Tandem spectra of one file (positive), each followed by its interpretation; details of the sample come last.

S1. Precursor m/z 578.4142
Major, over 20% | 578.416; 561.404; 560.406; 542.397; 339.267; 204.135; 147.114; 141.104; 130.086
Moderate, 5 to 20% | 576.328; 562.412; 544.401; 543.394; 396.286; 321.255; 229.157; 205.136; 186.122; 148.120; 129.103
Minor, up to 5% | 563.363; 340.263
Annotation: Assigned ions: 560.406 C32H54N3O5+, 542.397 C32H52N3O4+, 204.135 C8H18N3O3+, 147.114 C6H15N2O2+. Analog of Lys-DCA (CC(CCC(=O)NC(CCCCN)C(=O)O)C1CCC2C3CCC4CC(O)CCC4(C)C3CC(O)C12C); mass difference +57.0215, +C2H3NO. That gives C32H55N3O6 ([M+H]+). The formula is firmer than the structure. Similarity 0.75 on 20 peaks. Observed at 4.1 min.

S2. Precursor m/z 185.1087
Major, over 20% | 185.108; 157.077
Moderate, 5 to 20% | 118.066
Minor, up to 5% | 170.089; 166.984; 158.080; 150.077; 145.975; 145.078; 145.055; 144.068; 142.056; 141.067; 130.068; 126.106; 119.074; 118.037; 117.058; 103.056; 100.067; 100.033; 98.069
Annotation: Fragment formulas: 157.077 C10H9N2+, 118.066 C8H8N+. Likely formula C12H12N2 ([M+H]+, ion C12H13N2+). Observed at 2.3 min.
Chance of each structure: 2-phenyl-1,5,6,7-tetrahydropyrrolo[1,2-a]imidazol-4-ium, c1ccc(-c2c[n+]3c([nH]2)CCC3)cc1 as [M+H]+ 0.12 | 5-phenyl-2-prop-2-enyl-1H-imidazole, C=CCc1ncc(-c2ccccc2)[nH]1 as [M+H]+ 0.04 | other 0.84

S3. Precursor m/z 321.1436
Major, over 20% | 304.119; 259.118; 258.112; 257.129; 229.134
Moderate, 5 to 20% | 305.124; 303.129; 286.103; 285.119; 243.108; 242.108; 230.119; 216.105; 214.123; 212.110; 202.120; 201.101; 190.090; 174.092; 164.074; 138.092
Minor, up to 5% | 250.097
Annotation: The ion is C16H21N2O5+. Observed at 3.5 min.

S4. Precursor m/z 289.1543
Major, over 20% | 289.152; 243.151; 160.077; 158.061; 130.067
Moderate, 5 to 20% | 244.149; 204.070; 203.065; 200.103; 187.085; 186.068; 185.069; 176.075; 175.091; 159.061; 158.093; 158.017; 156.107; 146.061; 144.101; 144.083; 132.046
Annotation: Main product ions: 243.151 C15H19N2O+, 158.061 C10H8NO+, 130.067 C9H8N+. Likely formula C16H20N2O3 ([M+H]+, ion C16H21N2O3+). Likely class: Carboxylic acids and derivatives. Observed at 3.2 min.
Chance of each structure for C16H20N2O3 [M+H]+: CC(C)CC1NC(C(=O)O)CC12C(=O)Nc1ccccc12 (in silico) 0.18 | other 0.82

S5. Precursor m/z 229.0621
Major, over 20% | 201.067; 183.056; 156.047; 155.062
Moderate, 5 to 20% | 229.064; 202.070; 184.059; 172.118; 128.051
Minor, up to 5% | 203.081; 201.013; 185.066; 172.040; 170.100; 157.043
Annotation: Likely formula C12H8N2O3 ([M+H]+, ion C12H9N2O3+). Observed at 3.5 min.
Chance of each structure for C12H8N2O3 [M+H]+: 4-oxo-1,5-dihydropyrido[3,2-b]indole-2-carboxylic acid, O=C(O)c1cc(=O)c2[nH]c3ccccc3c2[nH]1 0.03 | 5-oxo-2,9-dihydropyrido[3,4-b]indole-3-carboxylic acid, O=C(O)c1cc2c(c[nH]1)[nH]c1cccc(=O)c12 0.03 | 8-hydroxy-9H-pyrido[3,4-b]indole-3-carboxylic acid, O=C(O)c1cc2c(cn1)[nH]c1c(O)cccc12 0.03 | 6-Hydroxy-beta-carboline-1-carboxylic acid, O=C(O)c1nccc2c1[nH]c1ccc(O)cc12 0.03 | other 0.88

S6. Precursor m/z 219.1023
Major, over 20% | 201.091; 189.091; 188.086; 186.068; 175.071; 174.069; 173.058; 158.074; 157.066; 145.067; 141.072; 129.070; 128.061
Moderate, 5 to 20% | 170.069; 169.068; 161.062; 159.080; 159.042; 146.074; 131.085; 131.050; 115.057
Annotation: Assigned ions: 189.091 C12H13O2+, 129.070 C10H9+. The ion is C13H15O3+. Observed at 3.3 min.

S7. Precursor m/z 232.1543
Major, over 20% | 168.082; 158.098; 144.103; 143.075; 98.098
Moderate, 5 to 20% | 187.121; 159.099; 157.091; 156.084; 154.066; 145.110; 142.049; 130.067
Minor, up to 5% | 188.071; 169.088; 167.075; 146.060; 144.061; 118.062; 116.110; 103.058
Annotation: Fragments: 144.103 C7H14NO2+, 98.098 C6H12N+. The ion is C11H22NO4+. Likely class: Carboxylic acids and derivatives. Observed at 2.0 min.

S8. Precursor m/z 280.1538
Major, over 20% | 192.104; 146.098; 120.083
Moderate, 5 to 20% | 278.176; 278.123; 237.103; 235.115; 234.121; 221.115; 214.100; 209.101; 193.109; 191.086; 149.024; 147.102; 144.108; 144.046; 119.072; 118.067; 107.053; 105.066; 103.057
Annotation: Fragments: 192.104 C11H14NO2+, 191.086 C15H11+, 149.024 C8H5O3+, 146.098 C10H12N+, 119.072 C5H11O3+, 118.067 C8H8N+. The ion is C15H22NO4+. Observed at 3.2 min.

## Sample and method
Source given for the study: animalia
Acquired on: maXis
Preparation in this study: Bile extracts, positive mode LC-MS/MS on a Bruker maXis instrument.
Method: positive mode LC-MS/MS, maXis
Material: bile
Dataset: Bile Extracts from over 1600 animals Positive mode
